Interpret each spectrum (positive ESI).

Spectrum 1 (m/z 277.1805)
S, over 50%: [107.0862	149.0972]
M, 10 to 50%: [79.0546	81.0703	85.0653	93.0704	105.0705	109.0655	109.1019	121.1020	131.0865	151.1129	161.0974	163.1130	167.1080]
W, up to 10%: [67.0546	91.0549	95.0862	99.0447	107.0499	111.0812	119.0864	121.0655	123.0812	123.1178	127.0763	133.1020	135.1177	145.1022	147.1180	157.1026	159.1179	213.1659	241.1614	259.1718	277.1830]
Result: Ion formula C17H25O3+; adduct and structure open. This ion alone may not settle the call. Eluted at 539 s.
Peak formulas, by exact mass: 67.0546 = C5H7+; 79.0546 = C6H7+; 81.0703 = C6H9+; 85.0653 = C5H9O+; 91.0549 = C7H7+; 93.0704 = C7H9+; 95.0862 = C7H11+; 99.0447 = C5H7O2+; 105.0705 = C8H9+; 107.0499 = C7H7O+; 107.0862 = C8H11+; 109.0655 = C7H9O+; 109.1019 = C8H13+; 111.0812 = C7H11O+; 119.0864 = C9H11+; 121.0655 = C8H9O+; 121.1020 = C9H13+; 123.0812 = C8H11O+; 133.1020 = C10H13+

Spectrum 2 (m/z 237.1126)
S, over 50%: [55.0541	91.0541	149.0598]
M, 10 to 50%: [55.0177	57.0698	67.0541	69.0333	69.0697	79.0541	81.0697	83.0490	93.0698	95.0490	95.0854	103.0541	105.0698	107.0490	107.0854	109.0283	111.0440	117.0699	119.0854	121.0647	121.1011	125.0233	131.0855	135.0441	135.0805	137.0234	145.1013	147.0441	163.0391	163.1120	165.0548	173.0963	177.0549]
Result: Ion formula C13H17O4+; adduct and structure open. Eluted at 531 s.
Peak formulas, by exact mass: 55.0177 = C3H3O+; 55.0541 = C4H7+; 57.0698 = C4H9+; 67.0541 = C5H7+; 69.0333 = C4H5O+; 69.0697 = C5H9+; 79.0541 = C6H7+; 81.0697 = C6H9+; 83.0490 = C5H7O+; 91.0541 = C7H7+; 93.0698 = C7H9+; 95.0490 = C6H7O+; 95.0854 = C7H11+; 103.0541 = C8H7+; 105.0698 = C8H9+; 107.0490 = C7H7O+; 107.0854 = C8H11+; 109.0283 = C6H5O2+; 111.0440 = C6H7O2+; 117.0699 = C9H9+; 119.0854 = C9H11+; 121.0647 = C8H9O+; 121.1011 = C9H13+; 125.0233 = C6H5O3+; 131.0855 = C10H11+; 135.0441 = C8H7O2+; 135.0805 = C9H11O+; 137.0234 = C7H5O3+; 145.1013 = C11H13+; 147.0441 = C9H7O2+; 149.0598 = C9H9O2+; 163.0391 = C9H7O3+; 163.1120 = C11H15O+; 165.0548 = C9H9O3+; 173.0963 = C12H13O+; 177.0549 = C10H9O3+

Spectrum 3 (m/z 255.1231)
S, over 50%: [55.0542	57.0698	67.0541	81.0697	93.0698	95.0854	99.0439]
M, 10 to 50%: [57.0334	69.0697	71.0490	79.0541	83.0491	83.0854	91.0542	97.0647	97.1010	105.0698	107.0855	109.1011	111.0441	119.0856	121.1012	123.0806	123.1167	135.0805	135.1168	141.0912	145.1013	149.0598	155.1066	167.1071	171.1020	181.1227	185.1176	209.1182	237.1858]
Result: Best ion formula, uncertain: C13H19O5+. Eluted at 531 s.
Peak formulas, by exact mass: 55.0542 = C4H7+; 57.0334 = C3H5O+; 57.0698 = C4H9+; 67.0541 = C5H7+; 69.0697 = C5H9+; 71.0490 = C4H7O+; 79.0541 = C6H7+; 81.0697 = C6H9+; 83.0491 = C5H7O+; 83.0854 = C6H11+; 91.0542 = C7H7+; 93.0698 = C7H9+; 95.0854 = C7H11+; 97.0647 = C6H9O+; 97.1010 = C7H13+; 99.0439 = C5H7O2+; 105.0698 = C8H9+; 107.0855 = C8H11+; 109.1011 = C8H13+; 111.0441 = C6H7O2+; 119.0856 = C9H11+; 121.1012 = C9H13+; 123.0806 = C8H11O+; 123.1167 = C9H15+; 135.0805 = C9H11O+; 135.1168 = C10H15+; 141.0912 = C8H13O2+; 145.1013 = C11H13+; 149.0598 = C9H9O2+; 155.1066 = C9H15O2+; 167.1071 = C10H15O2+; 171.1020 = C9H15O3+; 181.1227 = C11H17O2+; 185.1176 = C10H17O3+

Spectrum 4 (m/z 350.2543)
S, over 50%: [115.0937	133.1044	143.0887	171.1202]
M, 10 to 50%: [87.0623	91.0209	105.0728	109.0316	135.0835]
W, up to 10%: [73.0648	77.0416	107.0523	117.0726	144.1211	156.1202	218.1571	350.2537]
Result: No annotation. Eluted at 542 s.

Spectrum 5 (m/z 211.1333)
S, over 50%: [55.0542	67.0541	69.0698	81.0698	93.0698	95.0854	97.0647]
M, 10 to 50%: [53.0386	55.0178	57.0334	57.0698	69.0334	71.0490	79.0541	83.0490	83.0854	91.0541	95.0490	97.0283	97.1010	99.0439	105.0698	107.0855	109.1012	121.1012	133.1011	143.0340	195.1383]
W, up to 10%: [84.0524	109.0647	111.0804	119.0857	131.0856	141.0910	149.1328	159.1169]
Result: C12H19O3+; most likely C12H18O3 as [M+H]+. No structure assigned. Eluted at 542 s.
Peak formulas, by exact mass: 53.0386 = C4H5+; 55.0178 = C3H3O+; 55.0542 = C4H7+; 57.0334 = C3H5O+; 57.0698 = C4H9+; 67.0541 = C5H7+; 69.0334 = C4H5O+; 69.0698 = C5H9+; 71.0490 = C4H7O+; 79.0541 = C6H7+; 81.0698 = C6H9+; 83.0490 = C5H7O+; 83.0854 = C6H11+; 91.0541 = C7H7+; 93.0698 = C7H9+; 95.0490 = C6H7O+; 95.0854 = C7H11+; 97.0283 = C5H5O2+; 97.0647 = C6H9O+; 97.1010 = C7H13+; 99.0439 = C5H7O2+; 105.0698 = C8H9+; 107.0855 = C8H11+; 109.0647 = C7H9O+; 109.1012 = C8H13+; 111.0804 = C7H11O+; 119.0857 = C9H11+; 121.1012 = C9H13+; 131.0856 = C10H11+; 133.1011 = C10H13+; 141.0910 = C8H13O2+; 149.1328 = C11H17+
Chance of each structure for C12H18O3 [M+H]+: 2-furan-octanoic acid, O=C(O)CCCCCCCc1ccco1 0.14; none of these 0.86

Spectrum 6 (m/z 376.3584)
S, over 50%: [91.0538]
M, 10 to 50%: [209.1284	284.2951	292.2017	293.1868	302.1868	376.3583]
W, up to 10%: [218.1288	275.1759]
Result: Ion formula C25H46NO+; adduct and structure open. Eluted at 534 s.
Peak formulas, by exact mass: 91.0538 = C7H7+; 284.2951 = C18H38NO+; 376.3583 = C25H46NO+ (precursor)
Chance of each structure for C25H46NO [M]+: benzyl-(2-hydroxyhexadecyl)-dimethylazanium, CCCCCCCCCCCCCCC(O)C[N+](C)(C)Cc1ccccc1 0.12; C[N+](C)(CCCCCCCCCCCCCCCCO)Cc1ccccc1 (in silico) 0.09; none of these 0.79

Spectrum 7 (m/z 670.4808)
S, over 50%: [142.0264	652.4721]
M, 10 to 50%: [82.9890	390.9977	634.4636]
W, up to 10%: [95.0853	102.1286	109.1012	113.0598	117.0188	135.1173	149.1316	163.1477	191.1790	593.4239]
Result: C37H69NO7P+ fits the precursor and fragments; [M+H]+ of C37H68NO7P. Structure not assigned. Eluted at 541 s.
Peak formulas, by exact mass: 82.9890 = H4O3P+; 95.0853 = C7H11+; 102.1286 = C6H16N+; 109.1012 = C8H13+; 113.0598 = C6H9O2+; 117.0188 = C4H5O4+; 135.1173 = C10H15+; 142.0264 = C2H9NO4P+; 149.1316 = C11H17+; 163.1477 = C12H19+; 191.1790 = C14H23+; 652.4721 = C37H67NO6P+

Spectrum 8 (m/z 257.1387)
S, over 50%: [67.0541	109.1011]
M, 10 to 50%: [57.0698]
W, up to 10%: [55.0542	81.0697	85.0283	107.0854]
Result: Ion formula C13H21O5+; adduct and structure open. Eluted at 529 s.
Peak formulas, by exact mass: 55.0542 = C4H7+; 57.0698 = C4H9+; 67.0541 = C5H7+; 81.0697 = C6H9+; 85.0283 = C4H5O2+; 107.0854 = C8H11+; 109.1011 = C8H13+

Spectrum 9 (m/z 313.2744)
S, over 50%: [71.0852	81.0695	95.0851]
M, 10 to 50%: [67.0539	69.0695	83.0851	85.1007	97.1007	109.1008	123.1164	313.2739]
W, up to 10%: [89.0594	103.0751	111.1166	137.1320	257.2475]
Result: Ion formula C19H37O3+; adduct and structure open. Class: Glycerolipids. Eluted at 538 s.
Peak formulas, by exact mass: 67.0539 = C5H7+; 69.0695 = C5H9+; 71.0852 = C5H11+; 81.0695 = C6H9+; 83.0851 = C6H11+; 85.1007 = C6H13+; 95.0851 = C7H11+; 97.1007 = C7H13+; 103.0751 = C5H11O2+; 109.1008 = C8H13+; 111.1166 = C8H15+; 123.1164 = C9H15+; 137.1320 = C10H17+; 257.2475 = C16H33O2+; 313.2739 = C19H37O3+ (precursor)

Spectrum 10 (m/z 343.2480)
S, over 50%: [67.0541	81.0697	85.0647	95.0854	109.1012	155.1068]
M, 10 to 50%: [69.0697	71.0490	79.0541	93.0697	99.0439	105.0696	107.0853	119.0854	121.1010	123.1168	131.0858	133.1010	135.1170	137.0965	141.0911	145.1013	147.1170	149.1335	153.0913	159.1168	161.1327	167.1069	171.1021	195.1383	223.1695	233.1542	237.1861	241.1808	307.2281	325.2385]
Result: C19H35O5+; most likely C19H34O5 as [M+H]+. No structure assigned. Eluted at 529 s.
Peak formulas, by exact mass: 67.0541 = C5H7+; 69.0697 = C5H9+; 71.0490 = C4H7O+; 79.0541 = C6H7+; 81.0697 = C6H9+; 85.0647 = C5H9O+; 93.0697 = C7H9+; 95.0854 = C7H11+; 99.0439 = C5H7O2+; 105.0696 = C8H9+; 107.0853 = C8H11+; 109.1012 = C8H13+; 119.0854 = C9H11+; 121.1010 = C9H13+; 123.1168 = C9H15+; 131.0858 = C10H11+; 133.1010 = C10H13+; 135.1170 = C10H15+; 137.0965 = C9H13O+; 141.0911 = C8H13O2+; 145.1013 = C11H13+; 147.1170 = C11H15+; 153.0913 = C9H13O2+; 155.1068 = C9H15O2+; 159.1168 = C12H15+; 161.1327 = C12H17+; 167.1069 = C10H15O2+; 171.1021 = C9H15O3+; 195.1383 = C12H19O2+; 223.1695 = C14H23O2+

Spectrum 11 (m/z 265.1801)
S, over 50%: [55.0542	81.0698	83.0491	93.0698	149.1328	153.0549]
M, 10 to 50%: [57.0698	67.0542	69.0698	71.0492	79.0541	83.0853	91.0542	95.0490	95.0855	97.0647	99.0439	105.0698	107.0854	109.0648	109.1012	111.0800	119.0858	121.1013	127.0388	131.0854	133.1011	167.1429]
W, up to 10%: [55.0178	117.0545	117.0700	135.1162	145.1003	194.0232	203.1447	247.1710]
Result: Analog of Jasmonic acid (CCC=CCC1C(=O)CCC1CC(=O)O); mass difference +54.0470, +C4H6. That gives C16H24O3 ([M+H]+). The formula is firmer than the structure. Eluted at 526 s.
Peak formulas, by exact mass: 55.0178 = C3H3O+; 55.0542 = C4H7+; 57.0698 = C4H9+; 67.0542 = C5H7+; 69.0698 = C5H9+; 71.0492 = C4H7O+; 79.0541 = C6H7+; 81.0698 = C6H9+; 83.0491 = C5H7O+; 91.0542 = C7H7+; 93.0698 = C7H9+; 95.0490 = C6H7O+; 95.0855 = C7H11+; 97.0647 = C6H9O+; 99.0439 = C5H7O2+; 105.0698 = C8H9+; 107.0854 = C8H11+; 109.0648 = C7H9O+; 109.1012 = C8H13+; 111.0800 = C7H11O+; 117.0700 = C9H9+; 119.0858 = C9H11+; 121.1013 = C9H13+; 131.0854 = C10H11+; 133.1011 = C10H13+; 135.1162 = C10H15+; 145.1003 = C11H13+; 149.1328 = C11H17+

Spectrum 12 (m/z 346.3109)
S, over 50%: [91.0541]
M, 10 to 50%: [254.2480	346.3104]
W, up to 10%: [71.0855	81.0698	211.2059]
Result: C23H40NO+; most likely C23H40NO as [M]+. No structure assigned. Eluted at 536 s.
Peak formulas, by exact mass: 71.0855 = C5H11+; 81.0698 = C6H9+; 91.0541 = C7H7+; 211.2059 = C14H27O+; 254.2480 = C16H32NO+; 346.3104 = C23H40NO+ (precursor)
Chance of each structure for C23H40NO [M]+: CC(=O)CCCCCCCCCCCC[N+](C)(C)Cc1ccccc1 0.06; CCCCCCCCCCCC(=O)CC[N+](C)(C)Cc1ccccc1 (in silico) 0.04; CCCCCCCCC(=O)CCCCC[N+](C)(C)Cc1ccccc1 (in silico) 0.03; none of these 0.87

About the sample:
Source: Streptomyces coelicolor
Acquired on: Orbitrap ID-X
Sample: method: Orbitrap ID-X LC-MS/MS; extract: ethyl acetate
Title: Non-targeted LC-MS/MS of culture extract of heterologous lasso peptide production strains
